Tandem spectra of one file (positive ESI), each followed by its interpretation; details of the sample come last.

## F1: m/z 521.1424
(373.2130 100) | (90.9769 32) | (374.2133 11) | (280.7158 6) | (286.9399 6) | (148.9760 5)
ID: Unknown. tR 7.8 min.

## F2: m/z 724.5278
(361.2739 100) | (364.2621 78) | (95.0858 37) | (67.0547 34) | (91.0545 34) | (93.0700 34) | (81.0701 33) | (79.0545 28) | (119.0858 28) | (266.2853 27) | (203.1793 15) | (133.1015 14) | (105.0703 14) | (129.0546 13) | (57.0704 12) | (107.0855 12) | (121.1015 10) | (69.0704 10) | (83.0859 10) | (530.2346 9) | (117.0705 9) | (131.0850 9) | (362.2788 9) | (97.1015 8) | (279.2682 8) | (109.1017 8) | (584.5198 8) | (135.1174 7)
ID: Composition C41H75NO7P+; not identified further. Class: Glycerophospholipids. Confidence 1.00. tR 7.8 min.
Peak formulas, by exact mass: m/z 584.5198 C35H71NO3P+; m/z 361.2739 C23H37O3+; m/z 279.2682 C19H35O+; m/z 266.2853 C18H36N+; m/z 203.1793 C15H23+; m/z 135.1174 C10H15+; m/z 133.1015 C10H13+; m/z 131.0850 C10H11+; m/z 129.0546 C6H9O3+; m/z 121.1015 C9H13+; m/z 119.0858 C9H11+; m/z 117.0705 C9H9+; m/z 109.1017 C8H13+; m/z 107.0855 C8H11+; m/z 105.0703 C8H9+; m/z 97.1015 C7H13+; m/z 95.0858 C7H11+; m/z 93.0700 C7H9+; m/z 91.0545 C7H7+; m/z 83.0859 C6H11+; m/z 81.0701 C6H9+; m/z 79.0545 C6H7+; m/z 69.0704 C5H9+; m/z 67.0547 C5H7+; m/z 57.0704 C4H9+

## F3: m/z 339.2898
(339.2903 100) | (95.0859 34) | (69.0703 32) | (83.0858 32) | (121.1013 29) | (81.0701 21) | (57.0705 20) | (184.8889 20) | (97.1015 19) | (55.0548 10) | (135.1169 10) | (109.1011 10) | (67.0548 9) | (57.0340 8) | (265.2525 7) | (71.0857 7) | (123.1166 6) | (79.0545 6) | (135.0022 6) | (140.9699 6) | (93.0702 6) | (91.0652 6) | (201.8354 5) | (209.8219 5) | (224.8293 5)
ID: Composition C21H39O3+; not identified further. Class: Glycerolipids. Confidence 1.00. tR 7.8 min.
Peak formulas, by exact mass: m/z 339.2903 C21H39O3+ precursor; m/z 265.2525 C18H33O+ (C3H6O2 lost); m/z 135.1169 C10H15+; m/z 123.1166 C9H15+; m/z 121.1013 C9H13+; m/z 109.1011 C8H13+; m/z 97.1015 C7H13+; m/z 95.0859 C7H11+; m/z 93.0702 C7H9+; m/z 83.0858 C6H11+; m/z 81.0701 C6H9+; m/z 79.0545 C6H7+; m/z 71.0857 C5H11+; m/z 69.0703 C5H9+; m/z 67.0548 C5H7+; m/z 57.0705 C4H9+; m/z 57.0340 C3H5O+; m/z 55.0548 C4H7+

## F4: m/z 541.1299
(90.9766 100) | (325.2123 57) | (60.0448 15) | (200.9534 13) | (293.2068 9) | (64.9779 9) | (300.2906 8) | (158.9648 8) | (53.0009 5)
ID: Unknown. tR 7.9 min.

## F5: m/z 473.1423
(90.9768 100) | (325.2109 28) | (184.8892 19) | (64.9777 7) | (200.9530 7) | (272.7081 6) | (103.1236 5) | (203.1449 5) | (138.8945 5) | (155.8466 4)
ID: Unassigned. tR 7.9 min.

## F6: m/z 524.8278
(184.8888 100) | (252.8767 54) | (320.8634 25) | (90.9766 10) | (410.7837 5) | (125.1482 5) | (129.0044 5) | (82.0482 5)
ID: Not annotated. tR 8.1 min.

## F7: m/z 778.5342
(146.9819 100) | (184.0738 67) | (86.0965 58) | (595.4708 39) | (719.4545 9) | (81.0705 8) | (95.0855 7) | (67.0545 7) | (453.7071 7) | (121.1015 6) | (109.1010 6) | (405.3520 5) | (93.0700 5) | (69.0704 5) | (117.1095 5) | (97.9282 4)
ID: Likely formula C42H78NO8P ([M+Na]+, ion C42H78NNaO8P+). Class: Glycerophospholipids. Confidence 0.96. tR 8.2 min.
Peak formulas, by exact mass: m/z 146.9819 C2H5NaO4P+; m/z 121.1015 C9H13+; m/z 109.1010 C8H13+; m/z 95.0855 C7H11+; m/z 93.0700 C7H9+; m/z 86.0965 C5H12N+; m/z 81.0705 C6H9+; m/z 69.0704 C5H9+; m/z 67.0545 C5H7+

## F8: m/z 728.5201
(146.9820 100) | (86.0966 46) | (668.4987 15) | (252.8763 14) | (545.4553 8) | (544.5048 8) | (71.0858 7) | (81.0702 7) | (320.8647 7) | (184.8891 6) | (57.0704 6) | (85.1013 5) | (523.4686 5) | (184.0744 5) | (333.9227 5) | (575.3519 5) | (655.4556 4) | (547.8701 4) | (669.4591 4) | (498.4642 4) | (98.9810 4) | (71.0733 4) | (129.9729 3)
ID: Ion formula probably C38H76NNaO8P+. Class: Glycerophospholipids. Confidence 0.73. tR 8.4 min.
Peak formulas, by exact mass: m/z 668.4987 C36H72NNaO6P+ (C2H4O2 lost); m/z 544.5048 C34H67NNaO2+; m/z 523.4686 C31H64NaO4+; m/z 498.4642 C32H61NNaO+; m/z 146.9820 C2H5NaO4P+; m/z 86.0966 C5H12N+; m/z 85.1013 C6H13+; m/z 81.0702 C6H9+; m/z 71.0858 C5H11+; m/z 57.0704 C4H9+
